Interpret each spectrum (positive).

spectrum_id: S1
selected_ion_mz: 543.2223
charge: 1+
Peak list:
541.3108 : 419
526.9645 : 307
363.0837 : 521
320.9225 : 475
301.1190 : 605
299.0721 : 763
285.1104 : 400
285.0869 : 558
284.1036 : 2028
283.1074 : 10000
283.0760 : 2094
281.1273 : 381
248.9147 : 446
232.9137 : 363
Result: Composition C28H32N4NaO6+; not identified further. Confidence 0.98. RT = 2.0 min

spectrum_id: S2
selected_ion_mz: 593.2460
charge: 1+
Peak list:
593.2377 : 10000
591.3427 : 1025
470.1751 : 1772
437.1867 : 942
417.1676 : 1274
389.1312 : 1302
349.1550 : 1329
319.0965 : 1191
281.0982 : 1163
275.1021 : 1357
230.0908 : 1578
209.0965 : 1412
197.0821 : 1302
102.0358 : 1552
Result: C33H35F2N2O6+ fits the precursor and fragments; [M+H]+ of C33H34F2N2O6. Structure not assigned. RT = 2.8 min.
Fragment ions: 102.0358 C4H5FNO+; 593.2377 C33H35F2N2O6+ precursor

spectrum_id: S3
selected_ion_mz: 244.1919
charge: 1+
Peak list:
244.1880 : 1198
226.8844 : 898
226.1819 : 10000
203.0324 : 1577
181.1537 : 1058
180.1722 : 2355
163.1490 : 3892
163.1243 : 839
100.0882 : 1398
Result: C13H26NO3+; most likely C13H25NO3 as [M+H]+. No structure assigned. Confidence 0.93. RT = 4.1 min.
Ranked candidates for C13H25NO3 [M+H]+: 13-amino-13-oxotridecanoic acid, NC(=O)CCCCCCCCCCCC(=O)O (in silico) 0.08; N-Undecanoylglycine, CCCCCCCCCCC(=O)NCC(=O)O 0.05; NCCCC(=O)CCCCCCCCC(=O)O (in silico) 0.04; other 0.83
Fragment ions: 163.1490 C12H19+; 180.1722 C12H22N+; 226.1819 C13H24NO2+; 244.1880 C13H26NO3+ precursor

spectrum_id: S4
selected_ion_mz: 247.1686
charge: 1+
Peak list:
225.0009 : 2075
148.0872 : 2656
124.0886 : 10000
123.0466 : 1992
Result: Composition C16H23O2+; not identified further. Confidence 0.92. RT = 5.1 min

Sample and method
Organism or sample type: Staphylococcus aureus
Acquired on: maXis
Preparation in this study: Extraction with 50/50 ethyl acetate/methanol, cleanup on Oasis HLB SPE cartridges (30 mg), LC-MS/MS on a maXis instrument.
Study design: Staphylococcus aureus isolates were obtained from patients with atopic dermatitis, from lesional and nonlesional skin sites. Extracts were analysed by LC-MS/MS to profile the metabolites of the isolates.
This injection: clinical group: atopic dermatitis; material: bacterial isolate extract; extract: ethyl acetate/methanol 50/50, SPE Oasis HLB
Data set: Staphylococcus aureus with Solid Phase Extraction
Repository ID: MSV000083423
